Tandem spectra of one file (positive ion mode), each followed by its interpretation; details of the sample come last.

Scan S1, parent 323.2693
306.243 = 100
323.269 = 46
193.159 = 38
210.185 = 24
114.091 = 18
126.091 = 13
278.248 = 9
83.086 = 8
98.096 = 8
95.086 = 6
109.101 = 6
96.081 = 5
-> The ion is C19H35N2O2+. (p = 0.96). RT 9.5 min.
Peak assignments: 83.086: C6H11+ | 95.086: C7H11+ | 96.081: C6H10N+ | 98.096: C6H12N+ | 109.101: C8H13+ | 114.091: C6H12NO+ | 126.091: C7H12NO+ | 193.159: C13H21O+ | 210.185: C13H24NO+ | 278.248: C18H32NO+ (CH3NO lost) | 306.243: C19H32NO2+ (NH3 lost) | 323.269: C19H35N2O2+ (precursor)

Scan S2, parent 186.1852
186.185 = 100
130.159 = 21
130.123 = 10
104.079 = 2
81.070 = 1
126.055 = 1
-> Ion C11H24NO+, likely [M+H]+ of C11H23NO; structure open. (p = 0.98). RT 9.5 min.
Peak assignments: 81.070: C6H9+ | 130.123: C7H16NO+ (C4H8 lost) | 130.159: C8H20N+ (C3H4O lost) | 186.185: C11H24NO+ (precursor)
Ranked candidates for C11H23NO [M+H]+: N,N-dibutylpropanamide, CCCCN(CCCC)C(=O)CC: 20% | other: 80%

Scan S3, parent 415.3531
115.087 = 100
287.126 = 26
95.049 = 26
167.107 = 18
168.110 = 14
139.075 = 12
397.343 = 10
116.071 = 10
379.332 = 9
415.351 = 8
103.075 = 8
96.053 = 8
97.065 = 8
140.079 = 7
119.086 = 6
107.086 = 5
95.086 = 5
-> Ion C23H47N2O4+, likely [M+H]+ of C23H46N2O4; structure open. (p = 0.99). RT 9.8 min.
Peak assignments: 95.049: C6H7O+ | 95.086: C7H11+ | 97.065: C6H9O+ | 103.075: C5H11O2+ | 107.086: C8H11+ | 115.087: C5H11N2O+ | 116.071: C5H10NO2+ | 119.086: C9H11+ | 139.075: C8H11O2+ | 167.107: C10H15O2+ | 379.332: C23H43N2O2+ (2 H2O lost) | 397.343: C23H45N2O3+ (H2O lost) | 415.351: C23H47N2O4+ (precursor)
Ranked candidates for C23H46N2O4 [M+H]+: 3-hydroxyoctadecanoyl ornithine, CCCCCCCCCCCCCCCC(O)CC(=O)NC(CCCN)C(=O)O: 30% | CCCCCCCCCCCCCCCCC(O)CC(=O)NC(CCN)C(=O)O (in silico): 4% | other: 66%

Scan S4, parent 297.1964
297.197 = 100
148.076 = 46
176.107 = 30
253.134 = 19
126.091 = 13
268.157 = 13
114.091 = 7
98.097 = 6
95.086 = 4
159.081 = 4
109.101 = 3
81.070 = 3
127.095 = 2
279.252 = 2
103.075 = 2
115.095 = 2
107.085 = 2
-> Ion C19H25N2O+, likely [M+H]+ of C19H24N2O; structure open. Likely class: Benzene and substituted derivatives. (p = 0.96). RT 10.0 min.
Peak assignments: 81.070: C6H9+ | 95.086: C7H11+ | 98.097: C6H12N+ | 107.085: C8H11+ | 109.101: C8H13+ | 114.091: C6H12NO+ | 126.091: C7H12NO+ | 148.076: C9H10NO+ | 159.081: C11H11O+ | 176.107: C11H14NO+ | 253.134: C16H17N2O+ (C3H8 lost) | 268.157: C17H20N2O+• | 297.197: C19H25N2O+ (precursor)

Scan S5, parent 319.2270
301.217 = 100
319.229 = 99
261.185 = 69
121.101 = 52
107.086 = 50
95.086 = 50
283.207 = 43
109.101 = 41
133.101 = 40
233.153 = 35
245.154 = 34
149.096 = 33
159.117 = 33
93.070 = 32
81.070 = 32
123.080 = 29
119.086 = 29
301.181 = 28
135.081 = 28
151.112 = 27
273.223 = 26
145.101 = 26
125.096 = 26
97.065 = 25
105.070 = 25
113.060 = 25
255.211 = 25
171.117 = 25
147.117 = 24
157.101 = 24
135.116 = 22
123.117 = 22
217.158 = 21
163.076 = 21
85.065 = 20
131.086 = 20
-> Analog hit: 6-Oxocativic acid | CC1=CC(=O)C2C(C)(C)CCCC2(C)C1CCC(C)CC(=O)O | [M+H]+ | delta -2.0157 | -H2. So [M+H]+ of C20H30O3. The scaffold is a hypothesis. RT 10.0 min.
Peak assignments: 81.070: C6H9+ | 93.070: C7H9+ | 95.086: C7H11+ | 97.065: C6H9O+ | 105.070: C8H9+ | 107.086: C8H11+ | 109.101: C8H13+ | 119.086: C9H11+ | 121.101: C9H13+ | 123.080: C8H11O+ | 123.117: C9H15+ | 131.086: C10H11+ | 133.101: C10H13+ | 135.081: C9H11O+ | 135.116: C10H15+ | 145.101: C11H13+ | 147.117: C11H15+ | 149.096: C10H13O+ | 151.112: C10H15O+ | 157.101: C12H13+ | 159.117: C12H15+ | 171.117: C13H15+ | 245.154: C16H21O2+ (C4H10O lost) | 255.211: C19H27+ (CH2O2 + H2O lost) | 301.217: C20H29O2+ (H2O lost) | 319.229: C20H31O3+ (precursor)

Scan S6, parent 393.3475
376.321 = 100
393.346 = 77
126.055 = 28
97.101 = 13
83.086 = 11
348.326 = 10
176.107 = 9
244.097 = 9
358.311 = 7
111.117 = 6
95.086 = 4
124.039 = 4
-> The ion is C24H45N2O2+. (p = 1.00). RT 10.3 min.
Peak assignments: 83.086: C6H11+ | 95.086: C7H11+ | 97.101: C7H13+ | 111.117: C8H15+ | 124.039: C6H6NO2+ | 126.055: C6H8NO2+ | 176.107: C11H14NO+ | 348.326: C23H42NO+ (CH3NO lost) | 358.311: C24H40NO+ (H2O + NH3 lost) | 376.321: C24H42NO2+ (NH3 lost) | 393.346: C24H45N2O2+ (precursor)

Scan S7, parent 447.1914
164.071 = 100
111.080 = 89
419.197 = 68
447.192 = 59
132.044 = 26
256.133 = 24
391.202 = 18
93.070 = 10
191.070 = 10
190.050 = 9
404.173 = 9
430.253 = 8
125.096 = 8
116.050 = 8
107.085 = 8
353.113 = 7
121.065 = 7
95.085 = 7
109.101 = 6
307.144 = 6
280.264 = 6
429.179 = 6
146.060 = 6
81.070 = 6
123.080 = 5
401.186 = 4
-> Ion C26H27N2O5+, likely [M+H]+ of C26H26N2O5; structure open. (p = 0.76). RT 10.3 min.
Peak assignments: 81.070: C6H9+ | 93.070: C7H9+ | 95.085: C7H11+ | 107.085: C8H11+ | 109.101: C8H13+ | 111.080: C7H11O+ | 116.050: C8H6N+ | 121.065: C8H9O+ | 123.080: C8H11O+ | 125.096: C8H13O+ | 132.044: C8H6NO+ | 146.060: C9H8NO+ | 164.071: C9H10NO2+ | 190.050: C10H8NO3+ | 191.070: C11H11O3+ | 256.133: C16H18NO2+ | 307.144: C19H19N2O2+ | 353.113: C19H17N2O5+ (C7H10 lost) | 391.202: C24H27N2O3+ (C2O2 lost) | 401.186: C25H25N2O3+ (CH2O2 lost) | 419.197: C25H27N2O4+ (CO lost) | 447.192: C26H27N2O5+ (precursor)

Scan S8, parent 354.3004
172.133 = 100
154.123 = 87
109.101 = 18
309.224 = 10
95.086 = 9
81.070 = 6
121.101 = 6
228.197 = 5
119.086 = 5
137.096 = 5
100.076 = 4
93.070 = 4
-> Ion C21H40NO3+, likely [M+H]+ of C21H39NO3; structure open. (p = 0.95). RT 10.7 min.
Peak assignments: 81.070: C6H9+ | 93.070: C7H9+ | 95.086: C7H11+ | 100.076: C5H10NO+ | 109.101: C8H13+ | 119.086: C9H11+ | 121.101: C9H13+ | 137.096: C9H13O+ | 154.123: C9H16NO+ | 172.133: C9H18NO2+
Ranked candidates for C21H39NO3 [M+H]+: 2-[1-[(dodecanoylamino)methyl]cyclohexyl]acetic acid, CCCCCCCCCCCC(=O)NCC1(CC(=O)O)CCCCC1: 50% | other: 50%

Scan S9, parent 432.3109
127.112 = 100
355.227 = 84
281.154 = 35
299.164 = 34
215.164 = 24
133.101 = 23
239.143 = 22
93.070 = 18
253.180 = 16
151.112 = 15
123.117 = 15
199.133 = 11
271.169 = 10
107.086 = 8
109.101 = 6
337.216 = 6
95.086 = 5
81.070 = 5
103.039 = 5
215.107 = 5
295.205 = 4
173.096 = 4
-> The ion is C26H42NO4+. (p = 0.96). RT 11.0 min.
Peak assignments: 81.070: C6H9+ | 93.070: C7H9+ | 95.086: C7H11+ | 103.039: C4H7O3+ | 107.086: C8H11+ | 109.101: C8H13+ | 123.117: C9H15+ | 127.112: C8H15O+ | 133.101: C10H13+ | 151.112: C10H15O+ | 173.096: C12H13O+ | 199.133: C11H19O3+ | 215.107: C14H15O2+ | 215.164: C12H23O3+ | 253.180: C15H25O3+ | 271.169: C18H23O2+ | 337.216: C23H29O2+ (C3H13NO2 lost) | 355.227: C23H31O3+ (C3H11NO lost)

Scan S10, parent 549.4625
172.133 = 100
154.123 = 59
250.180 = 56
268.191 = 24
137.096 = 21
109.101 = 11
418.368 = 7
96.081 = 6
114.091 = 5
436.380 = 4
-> Tentative composition C33H61N2O4+. Another ion of the same compound would help confirm this. (p = 0.69). RT 11.5 min.
Peak assignments: 96.081: C6H10N+ | 109.101: C8H13+ | 114.091: C6H12NO+ | 137.096: C9H13O+ | 154.123: C9H16NO+ | 172.133: C9H18NO2+ | 250.180: C15H24NO2+ | 268.191: C15H26NO3+ | 418.368: C27H48NO2+ | 436.380: C27H50NO3+

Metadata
Source given for the study: environmental samples
Mass spectrometer: Q Exactive
Preparation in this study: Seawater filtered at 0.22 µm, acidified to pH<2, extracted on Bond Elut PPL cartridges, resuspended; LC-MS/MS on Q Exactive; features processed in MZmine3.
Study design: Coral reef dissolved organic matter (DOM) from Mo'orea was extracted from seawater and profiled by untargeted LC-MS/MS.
Setting: coral reef, Mo'orea
Material: seawater DOM (PPL extract)
Method: Q Exactive LC-MS/MS, PPL extract
Dataset: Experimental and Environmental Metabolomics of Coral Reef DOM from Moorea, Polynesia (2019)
